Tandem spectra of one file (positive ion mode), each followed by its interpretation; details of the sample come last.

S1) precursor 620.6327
{195.0359, 2.0}
{266.2829, 21.6} "C18H36N+"
{284.2940, 3.6} "C18H38NO+"
{354.3746, 10.8} "C23H48NO+"
{525.2222, 3.3}
{537.2549, 3.3}
{555.2668, 1.2}
{602.6271, 29.2} "C41H80NO+"
{603.5568, 2.2}
{620.6346, 100.0} "C41H82NO2+ (precursor)"
Assignment: The ion is C41H82NO2+. It comes off at 8.9 min.
Possible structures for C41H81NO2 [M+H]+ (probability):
- CCCCCCCCCCCCCC=CC(O)C(C)NC(=O)CCCCCCCCCCCCCCCCCCCCCC (in silico) (0.21)
- something else (0.79)

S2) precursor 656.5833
{183.1713, 1.9}
{309.0451, 1.8}
{355.2856, 2.2} "C21H39O4+"
{383.3160, 43.3} "C23H43O4+"
{397.3359, 2.1}
{411.3467, 30.1} "C25H47O4+"
{439.3807, 41.7} "C27H51O4+"
{467.4131, 11.2} "C29H55O4+"
{495.4409, 15.1} "C31H59O4+"
{523.4739, 25.8} "C33H63O4+"
{551.5053, 1.9} "C35H67O4+"
{591.3736, 6.6}
{621.5778, 2.0}
{639.4592, 2.0}
{656.5821, 100.0} "C39H78NO6+ (precursor)"
Assignment: Level 3: TG 36:0 | C39H74O6 | [M+NH4]+. It comes off at 8.8 min.

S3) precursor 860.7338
{195.0359, 4.4}
{547.4821, 1.9}
{549.4895, 2.0} "C35H65O4+"
{561.4510, 18.5} "C35H61O5+"
{563.4672, 25.2} "C35H63O5+"
{565.4879, 3.7}
{573.4871, 10.6} "C37H65O4+"
{575.5013, 12.4} "C37H67O4+"
{577.5249, 1.9}
{587.4705, 7.1} "C37H63O5+"
{589.4890, 10.5}
{601.5215, 12.0} "C39H69O4+"
{843.7048, 5.6} "C53H95O7+"
{843.7300, 3.6} "C53H97NO6+•"
{860.7347, 100.0} "C53H98NO7+ (precursor)"
Assignment: The ion is C53H98NO7+. It comes off at 9.1 min.

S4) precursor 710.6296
{265.2531, 1.6} "C18H33O+"
{369.3488, 4.7}
{409.3293, 10.8} "C25H45O4+"
{411.3458, 32.1} "C25H47O4+"
{437.3632, 31.6} "C27H49O4+"
{439.3777, 4.3} "C27H51O4+"
{465.4038, 1.4}
{493.4247, 3.5} "C31H57O4+"
{495.4340, 2.2}
{521.4629, 1.7}
{523.4667, 5.2}
{549.4931, 4.0}
{551.4992, 1.8}
{577.5208, 29.2} "C37H69O4+"
{605.5482, 12.2} "C39H73O4+"
{669.2255, 5.9}
{675.6008, 1.4}
{692.6845, 1.4}
{693.5961, 1.3}
{693.6340, 1.4}
{710.6309, 100.0} "C43H84NO6+ (precursor)"
Assignment: triacylglycerol; TG 40:1; C43H80O6; [M+NH4]+. Sum composition; the individual chains are not resolved. It comes off at 9.3 min.

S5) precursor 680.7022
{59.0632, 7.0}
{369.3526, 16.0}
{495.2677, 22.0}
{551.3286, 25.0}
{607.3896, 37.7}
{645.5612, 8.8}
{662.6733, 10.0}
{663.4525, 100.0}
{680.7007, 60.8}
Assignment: Not annotated. It comes off at 9.2 min.

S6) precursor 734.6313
{184.0723, 3.6}
{435.3506, 5.5} "C27H47O4+"
{437.3637, 12.8} "C27H49O4+"
{461.3619, 16.8} "C29H49O4+"
{463.3790, 6.9} "C29H51O4+"
{575.4994, 70.9}
{734.6298, 100.0} "C45H84NO6+ (precursor)"
Assignment: [M+NH4]+ of TG 42:3, C45H80O6 (rule-based lipid annotation). Sum composition; the individual chains are not resolved. It comes off at 9.1 min.

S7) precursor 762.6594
{184.0735, 3.4}
{463.3794, 13.5} "C29H51O4+"
{465.3939, 12.9} "C29H53O4+"
{467.4077, 4.5} "C29H55O4+"
{489.3950, 12.8} "C31H53O4+"
{491.4110, 9.8} "C31H55O4+"
{493.4285, 2.0} "C31H57O4+"
{517.4238, 4.5} "C33H57O4+"
{519.4402, 3.2} "C33H59O4+"
{521.4614, 2.3}
{545.4562, 1.9} "C35H61O4+"
{547.4706, 11.2} "C35H63O4+"
{549.4912, 2.5} "C35H65O4+"
{573.4885, 2.7} "C37H65O4+"
{575.5029, 31.4} "C37H67O4+"
{601.5217, 1.6} "C39H69O4+"
{603.5345, 13.0} "C39H71O4+"
{680.6188, 3.3} "C42H82NO5+"
{745.6288, 2.8}
{762.6594, 100.0} "C47H88NO6+ (precursor)"
Assignment: triacylglycerol; TG 44:3; C47H84O6; [M+NH4]+. It comes off at 9.4 min.

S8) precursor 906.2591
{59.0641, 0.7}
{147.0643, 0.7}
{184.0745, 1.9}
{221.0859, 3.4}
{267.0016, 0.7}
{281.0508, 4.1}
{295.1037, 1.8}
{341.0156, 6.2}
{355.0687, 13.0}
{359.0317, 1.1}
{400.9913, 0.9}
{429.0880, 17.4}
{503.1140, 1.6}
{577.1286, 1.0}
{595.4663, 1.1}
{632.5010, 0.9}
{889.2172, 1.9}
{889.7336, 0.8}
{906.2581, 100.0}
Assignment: No confident match or formula. It comes off at 9.4 min.

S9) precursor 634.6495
{266.2841, 18.7} "C18H36N+"
{268.2999, 2.3} "C18H38N+"
{284.2941, 3.1} "C18H38NO+"
{368.3889, 7.2} "C24H50NO+"
{616.6367, 30.8} "C42H82NO+"
{634.6499, 100.0} "C42H84NO2+ (precursor)"
Assignment: The ion is C42H84NO2+. It comes off at 9.0 min.

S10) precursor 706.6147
{303.2325, 5.4} "C20H31O2+"
{367.3374, 5.3} "C27H43+"
{369.3526, 100.0} "C27H45+"
{671.5793, 29.6} "C47H75O2+"
Assignment: [M+NH4]+ of CE 20:4;O, C47H76O3. It comes off at 9.2 min.

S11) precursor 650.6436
{264.2692, 33.6} "C18H34N+"
{278.2838, 7.3} "C19H36N+"
{282.2801, 5.1} "C18H36NO+"
{614.6242, 9.0} "C42H80NO+"
{632.6348, 100.0} "C42H82NO2+"
{650.6451, 21.5} "C42H84NO3+ (precursor)"
Assignment: Fragments are those of a ceramide. Mass fits Cer 18:1;O2/24:0, C42H83NO3, as [M+H]+. It comes off at 8.9 min.

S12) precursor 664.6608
{278.2846, 38.3} "C19H36N+"
{296.2940, 5.8} "C19H38NO+"
{628.6370, 11.0} "C43H82NO+"
{646.6515, 100.0} "C43H84NO2+"
{664.6617, 20.5} "C43H86NO3+ (precursor)"
Assignment: Likely formula C43H85NO3 ([M+H]+, ion C43H86NO3+). It comes off at 9.1 min.

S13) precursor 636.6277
{264.2685, 39.8} "C18H34N+"
{278.2839, 5.8} "C19H36N+"
{282.2792, 6.0} "C18H36NO+"
{600.6065, 9.2} "C41H78NO+"
{618.6186, 100.0} "C41H80NO2+"
{636.6282, 21.6} "C41H82NO3+ (precursor)"
Assignment: Level 3: Cer 18:1;O2/23:0 | C41H81NO3 | [M+H]+. Double-bond positions are not determined. It comes off at 8.7 min.

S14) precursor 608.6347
{268.3002, 23.3} "C18H38N+"
{286.3121, 3.0} "C18H40NO+"
{340.3617, 9.2}
{590.6252, 32.4} "C40H80NO+"
{591.5748, 3.8}
{591.6083, 1.8} "C40H79O2+"
{608.6343, 100.0} "C40H82NO2+ (precursor)"
Assignment: Likely formula C40H81NO2 ([M+H]+, ion C40H82NO2+). Class: Fatty Acyls. It comes off at 9.0 min.
Possible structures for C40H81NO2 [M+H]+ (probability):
- N-[(2S,3R)-3-hydroxyoctadecan-2-yl]docosanamide, CCCCCCCCCCCCCCCCCCCCCC(=O)NC(C)C(O)CCCCCCCCCCCCCCC (0.30)
- CCCCCCCCCCCCCCCCCCCCCC(=O)NC(CO)CCCCCCCCCCCCCCCC (in silico) (0.05)
- something else (0.65)

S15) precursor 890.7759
{573.4866, 17.9} "C37H65O4+"
{575.5065, 26.2} "C37H67O4+"
{577.5170, 7.7} "C37H69O4+"
{599.5029, 22.2}
{601.5197, 15.3} "C39H69O4+"
{855.7416, 100.0} "C55H99O6+"
{890.7764, 73.3} "C55H104NO7+ (precursor)"
Assignment: Likely formula C55H100O7 ([M+NH4]+, ion C55H104NO7+). It comes off at 9.2 min.

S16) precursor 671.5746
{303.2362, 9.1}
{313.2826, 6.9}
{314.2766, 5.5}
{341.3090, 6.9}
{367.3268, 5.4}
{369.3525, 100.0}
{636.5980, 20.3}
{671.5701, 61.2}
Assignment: Not annotated. It comes off at 9.3 min.

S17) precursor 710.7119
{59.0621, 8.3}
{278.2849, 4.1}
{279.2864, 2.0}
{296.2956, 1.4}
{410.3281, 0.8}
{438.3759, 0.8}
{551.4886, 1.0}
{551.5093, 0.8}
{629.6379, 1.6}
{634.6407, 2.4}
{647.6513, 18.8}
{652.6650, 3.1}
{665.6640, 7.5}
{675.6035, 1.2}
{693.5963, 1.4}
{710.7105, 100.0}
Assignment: No confident match or formula. It comes off at 9.1 min.

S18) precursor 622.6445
{268.3001, 9.3} "C18H38N+"
{282.3160, 17.7} "C19H40N+"
{286.3071, 2.7}
{300.3264, 3.0} "C19H42NO+"
{340.3564, 6.6} "C22H46NO+"
{354.3738, 3.7} "C23H48NO+"
{371.0561, 1.4}
{587.6091, 2.0} "C41H79O+"
{604.6403, 31.3} "C41H82NO+"
{605.6144, 2.2}
{620.6335, 1.4}
{622.6501, 100.0} "C41H84NO2+ (precursor)"
Assignment: Likely formula C41H83NO2 ([M+H]+, ion C41H84NO2+). It comes off at 9.1 min.
Possible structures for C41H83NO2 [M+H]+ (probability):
- CCCCCCCCCCCCCCCCCCCCCCC(=O)NC(C)C(O)CCCCCCCCCCCCCCC (in silico) (0.11)
- something else (0.89)

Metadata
Sample origin: Homo sapiens
Time: baseline
Material: serum
Clinical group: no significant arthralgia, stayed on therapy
Method: positive mode
Treatment: before aromatase inhibitor therapy
Study: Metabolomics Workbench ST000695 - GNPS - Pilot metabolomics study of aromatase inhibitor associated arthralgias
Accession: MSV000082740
